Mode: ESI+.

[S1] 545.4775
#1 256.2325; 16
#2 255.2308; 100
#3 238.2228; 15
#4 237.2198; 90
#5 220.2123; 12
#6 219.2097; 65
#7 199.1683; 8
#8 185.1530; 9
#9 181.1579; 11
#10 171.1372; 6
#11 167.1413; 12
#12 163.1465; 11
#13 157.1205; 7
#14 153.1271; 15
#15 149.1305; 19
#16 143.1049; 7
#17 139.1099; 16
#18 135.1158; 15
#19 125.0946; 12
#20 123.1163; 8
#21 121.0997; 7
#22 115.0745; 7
Ion formula C32H65O6+; adduct and structure open. Likely class: Fatty Acyls. (p = 0.99). Elutes at 425 s.
Peak assignments: m/z 115.0745 C6H11O2+; m/z 121.0997 C9H13+; m/z 123.1163 C9H15+; m/z 125.0946 C8H13O+; m/z 135.1158 C10H15+; m/z 139.1099 C9H15O+; m/z 143.1049 C8H15O2+; m/z 149.1305 C11H17+; m/z 157.1205 C9H17O2+; m/z 163.1465 C12H19+; m/z 167.1413 C11H19O+; m/z 171.1372 C10H19O2+; m/z 181.1579 C12H21O+; m/z 199.1683 C12H23O2+; m/z 219.2097 C16H27+; m/z 237.2198 C16H29O+; m/z 255.2308 C16H31O2+

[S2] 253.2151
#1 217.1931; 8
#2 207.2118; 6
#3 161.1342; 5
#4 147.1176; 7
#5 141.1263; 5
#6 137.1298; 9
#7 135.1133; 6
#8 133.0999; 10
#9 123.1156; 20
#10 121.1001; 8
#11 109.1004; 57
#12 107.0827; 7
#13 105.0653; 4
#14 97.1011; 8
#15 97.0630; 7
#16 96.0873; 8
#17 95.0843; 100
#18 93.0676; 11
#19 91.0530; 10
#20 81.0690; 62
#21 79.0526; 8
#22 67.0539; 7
Ion formula C16H29O2+; adduct and structure open. Likely class: Fatty Acyls. (p = 1.00). Elutes at 436 s.
Peak assignments: m/z 67.0539 C5H7+; m/z 79.0526 C6H7+; m/z 81.0690 C6H9+; m/z 91.0530 C7H7+; m/z 95.0843 C7H11+; m/z 97.0630 C6H9O+; m/z 97.1011 C7H13+; m/z 109.1004 C8H13+; m/z 121.1001 C9H13+; m/z 123.1156 C9H15+; m/z 133.0999 C10H13+; m/z 141.1263 C9H17O+; m/z 217.1931 C16H25+ (2 H2O lost)

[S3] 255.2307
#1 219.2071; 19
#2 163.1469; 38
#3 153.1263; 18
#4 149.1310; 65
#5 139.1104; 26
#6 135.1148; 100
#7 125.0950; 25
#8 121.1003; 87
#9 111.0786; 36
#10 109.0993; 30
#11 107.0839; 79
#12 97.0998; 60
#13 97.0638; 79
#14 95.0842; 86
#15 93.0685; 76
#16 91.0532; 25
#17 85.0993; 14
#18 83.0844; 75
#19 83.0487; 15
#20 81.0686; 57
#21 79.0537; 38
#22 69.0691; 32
Ion formula C16H31O2+; adduct and structure open. Likely class: Fatty Acyls. (p = 1.00) Possibly an in-source product of S1. Elutes at 424 s.
Peak assignments: m/z 69.0691 C5H9+; m/z 79.0537 C6H7+; m/z 81.0686 C6H9+; m/z 83.0487 C5H7O+; m/z 83.0844 C6H11+; m/z 85.0993 C6H13+; m/z 91.0532 C7H7+; m/z 93.0685 C7H9+; m/z 95.0842 C7H11+; m/z 97.0638 C6H9O+; m/z 97.0998 C7H13+; m/z 107.0839 C8H11+; m/z 109.0993 C8H13+; m/z 111.0786 C7H11O+; m/z 121.1003 C9H13+; m/z 125.0950 C8H13O+; m/z 135.1148 C10H15+; m/z 139.1104 C9H15O+; m/z 153.1263 C10H17O+; m/z 219.2071 C16H27+ (2 H2O lost)

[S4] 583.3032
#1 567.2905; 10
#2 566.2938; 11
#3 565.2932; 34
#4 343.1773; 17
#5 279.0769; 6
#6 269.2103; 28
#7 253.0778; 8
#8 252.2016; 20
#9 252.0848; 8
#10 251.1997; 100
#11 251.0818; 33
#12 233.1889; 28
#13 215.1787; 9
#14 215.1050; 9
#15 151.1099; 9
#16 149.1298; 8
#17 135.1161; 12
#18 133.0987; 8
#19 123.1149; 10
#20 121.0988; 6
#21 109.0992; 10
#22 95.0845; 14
Level 4: C28H36F2N10O2 | [M+H]+. Elutes at 399 s.
Peak assignments: m/z 95.0845 C7H11+; m/z 109.0992 C8H13+; m/z 123.1149 C9H15+; m/z 151.1099 C10H15O+; m/z 215.1787 C13H24FO+; m/z 269.2103 C14H26FN4+; m/z 565.2932 C28H35F2N10O+ (H2O lost)

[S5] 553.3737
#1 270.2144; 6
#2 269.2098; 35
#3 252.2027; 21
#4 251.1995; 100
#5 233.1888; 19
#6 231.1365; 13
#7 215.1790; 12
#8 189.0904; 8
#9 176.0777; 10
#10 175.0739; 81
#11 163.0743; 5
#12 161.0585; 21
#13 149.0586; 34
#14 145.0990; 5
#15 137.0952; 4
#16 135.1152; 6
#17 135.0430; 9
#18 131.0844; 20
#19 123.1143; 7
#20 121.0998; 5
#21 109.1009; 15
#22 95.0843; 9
C31H53O8+; most likely C31H52O8 as [M+H]+. No structure assigned. (p = 0.92). Elutes at 349 s.
Peak assignments: m/z 95.0843 C7H11+; m/z 109.1009 C8H13+; m/z 121.0998 C9H13+; m/z 131.0844 C10H11+; m/z 135.0430 C8H7O2+; m/z 135.1152 C10H15+; m/z 137.0952 C9H13O+; m/z 145.0990 C11H13+; m/z 149.0586 C9H9O2+; m/z 161.0585 C10H9O2+; m/z 163.0743 C10H11O2+; m/z 175.0739 C11H11O2+; m/z 231.1365 C15H19O2+; m/z 233.1888 C16H25O+; m/z 269.2098 C16H29O3+

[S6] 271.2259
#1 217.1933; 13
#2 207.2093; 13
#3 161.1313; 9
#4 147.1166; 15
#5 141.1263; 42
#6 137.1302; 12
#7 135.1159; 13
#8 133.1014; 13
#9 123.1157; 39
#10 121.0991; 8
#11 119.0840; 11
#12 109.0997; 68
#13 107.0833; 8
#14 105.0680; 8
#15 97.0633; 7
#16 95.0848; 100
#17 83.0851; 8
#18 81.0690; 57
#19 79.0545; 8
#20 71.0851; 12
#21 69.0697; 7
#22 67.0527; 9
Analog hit: 8-hydroxy-8-(3-octyloxiran-2-yl)octanoic acid | CCCCCCCCC1OC1C(O)CCCCCCC(=O)O | [M+H]+ | delta -44.0262 | -C2H4O. 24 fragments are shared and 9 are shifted. So [M+H]+ of C16H30O3. The formula is firmer than the structure. Elutes at 436 s.
Peak assignments: m/z 67.0527 C5H7+; m/z 79.0545 C6H7+; m/z 81.0690 C6H9+; m/z 83.0851 C6H11+; m/z 95.0848 C7H11+; m/z 97.0633 C6H9O+; m/z 105.0680 C8H9+; m/z 109.0997 C8H13+; m/z 119.0840 C9H11+; m/z 121.0991 C9H13+; m/z 123.1157 C9H15+; m/z 135.1159 C10H15+; m/z 137.1302 C10H17+; m/z 141.1263 C9H17O+; m/z 207.2093 C15H27+ (CH2O2 + H2O lost); m/z 217.1933 C16H25+ (3 H2O lost)

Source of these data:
Source given for the study: food metagenome
MS platform: maXis
Study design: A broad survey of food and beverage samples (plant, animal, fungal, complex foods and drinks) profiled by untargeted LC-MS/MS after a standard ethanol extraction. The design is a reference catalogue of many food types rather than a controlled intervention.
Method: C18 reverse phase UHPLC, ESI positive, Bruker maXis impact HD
Food category: food_source_plant
Setting: solid material, frozen
Material: Candy_NFS
Extract: ethanol-water (19:1)
Dataset: GFOP - Food - Beverage - Data set 1
